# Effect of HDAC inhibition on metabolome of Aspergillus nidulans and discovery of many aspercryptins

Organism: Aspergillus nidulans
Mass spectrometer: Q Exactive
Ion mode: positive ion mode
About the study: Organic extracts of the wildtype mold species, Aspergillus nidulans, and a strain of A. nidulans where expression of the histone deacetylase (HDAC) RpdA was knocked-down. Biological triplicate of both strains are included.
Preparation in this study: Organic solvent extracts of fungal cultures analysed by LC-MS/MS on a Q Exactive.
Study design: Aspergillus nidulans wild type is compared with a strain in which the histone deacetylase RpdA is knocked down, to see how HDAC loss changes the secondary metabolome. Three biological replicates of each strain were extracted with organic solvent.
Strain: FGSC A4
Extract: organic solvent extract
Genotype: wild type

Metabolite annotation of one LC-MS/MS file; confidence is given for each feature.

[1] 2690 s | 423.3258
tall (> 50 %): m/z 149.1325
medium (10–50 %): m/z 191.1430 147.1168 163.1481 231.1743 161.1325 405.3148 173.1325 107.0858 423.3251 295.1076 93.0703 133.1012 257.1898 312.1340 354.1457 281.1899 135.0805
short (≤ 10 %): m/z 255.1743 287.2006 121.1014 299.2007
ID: Ion formula C29H43O2+; adduct and structure open. Estimated probability 0.99.

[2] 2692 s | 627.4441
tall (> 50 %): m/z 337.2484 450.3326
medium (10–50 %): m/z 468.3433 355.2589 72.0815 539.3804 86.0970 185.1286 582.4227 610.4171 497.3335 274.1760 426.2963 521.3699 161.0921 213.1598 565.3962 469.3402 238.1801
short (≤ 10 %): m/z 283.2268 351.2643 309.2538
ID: Likely formula C31H55N5O7 ([M+NH4]+, ion C31H59N6O7+). Estimated probability 1.00.

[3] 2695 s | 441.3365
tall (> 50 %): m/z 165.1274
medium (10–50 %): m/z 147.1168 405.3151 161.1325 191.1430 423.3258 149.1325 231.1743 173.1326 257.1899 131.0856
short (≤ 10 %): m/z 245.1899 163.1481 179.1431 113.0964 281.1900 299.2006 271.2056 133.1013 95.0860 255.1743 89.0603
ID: Ion formula C29H45O3+; adduct and structure open. Estimated probability 0.99.

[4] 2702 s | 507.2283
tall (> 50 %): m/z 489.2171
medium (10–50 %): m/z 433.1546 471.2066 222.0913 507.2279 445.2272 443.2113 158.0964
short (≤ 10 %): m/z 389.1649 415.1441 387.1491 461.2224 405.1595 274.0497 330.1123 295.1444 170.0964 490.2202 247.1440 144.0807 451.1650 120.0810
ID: Likely formula C32H30N2O4 ([M+H]+, ion C32H31N2O4+). Estimated probability 0.82.

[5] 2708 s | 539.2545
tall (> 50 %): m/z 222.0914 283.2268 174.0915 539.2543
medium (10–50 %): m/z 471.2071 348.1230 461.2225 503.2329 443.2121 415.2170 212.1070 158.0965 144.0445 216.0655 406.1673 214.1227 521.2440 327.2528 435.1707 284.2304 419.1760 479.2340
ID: Likely formula C33H34N2O5 ([M+H]+, ion C33H35N2O5+). Estimated probability 0.91.

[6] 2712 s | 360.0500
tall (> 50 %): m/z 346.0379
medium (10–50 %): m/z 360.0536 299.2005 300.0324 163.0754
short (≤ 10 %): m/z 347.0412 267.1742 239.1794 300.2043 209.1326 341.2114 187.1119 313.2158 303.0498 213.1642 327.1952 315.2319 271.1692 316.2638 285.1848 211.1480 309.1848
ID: Unassigned.

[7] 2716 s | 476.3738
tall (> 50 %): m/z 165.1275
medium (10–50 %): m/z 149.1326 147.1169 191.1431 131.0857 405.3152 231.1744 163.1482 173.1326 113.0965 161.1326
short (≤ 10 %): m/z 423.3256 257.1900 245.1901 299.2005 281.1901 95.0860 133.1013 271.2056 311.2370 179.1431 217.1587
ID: Fragment formulas: 165.1275 C11H17O+, 149.1326 C11H17+, 147.1169 C11H15+. Ion formula C29H50NO4+; adduct and structure open. Estimated probability 0.99.

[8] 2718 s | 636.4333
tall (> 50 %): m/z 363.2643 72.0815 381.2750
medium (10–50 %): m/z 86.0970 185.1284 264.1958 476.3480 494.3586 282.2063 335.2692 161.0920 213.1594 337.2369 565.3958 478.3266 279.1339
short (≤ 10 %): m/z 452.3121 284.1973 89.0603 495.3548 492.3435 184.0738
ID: Fragment formulas: 363.2643 C21H35N2O3+, 72.0815 C4H10N+. Likely formula C33H57N5O7 ([M+H]+, ion C33H58N5O7+). Class: Peptidomimetics. Estimated probability 0.98.

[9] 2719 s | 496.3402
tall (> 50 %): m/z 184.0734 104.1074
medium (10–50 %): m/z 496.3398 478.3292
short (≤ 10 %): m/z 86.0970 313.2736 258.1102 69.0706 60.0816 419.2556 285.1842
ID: lysophosphatidylcholine; LPC 16:0; C24H50NO7P; [M+H]+. Branching and the place of the chain on the backbone are not determined.

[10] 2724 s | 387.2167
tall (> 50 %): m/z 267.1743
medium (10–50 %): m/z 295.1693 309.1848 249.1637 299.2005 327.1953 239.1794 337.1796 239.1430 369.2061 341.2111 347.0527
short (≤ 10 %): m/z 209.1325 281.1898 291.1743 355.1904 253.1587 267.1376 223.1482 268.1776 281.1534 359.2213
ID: Ion formula C23H31O5+; adduct and structure open. Estimated probability 1.00.

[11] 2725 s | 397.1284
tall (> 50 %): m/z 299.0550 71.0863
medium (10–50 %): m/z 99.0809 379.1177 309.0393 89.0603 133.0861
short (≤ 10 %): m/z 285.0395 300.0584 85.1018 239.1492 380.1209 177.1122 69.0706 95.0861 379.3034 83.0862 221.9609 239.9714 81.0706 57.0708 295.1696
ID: Tentative composition C22H21O7+. Estimated probability 0.81.

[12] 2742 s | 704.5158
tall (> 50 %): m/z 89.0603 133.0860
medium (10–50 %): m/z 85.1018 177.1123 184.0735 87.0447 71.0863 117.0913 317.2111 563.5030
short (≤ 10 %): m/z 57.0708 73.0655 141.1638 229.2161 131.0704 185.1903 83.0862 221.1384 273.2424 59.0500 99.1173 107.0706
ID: Ion formula C34H74NO13+; adduct and structure open. Estimated probability 0.99.
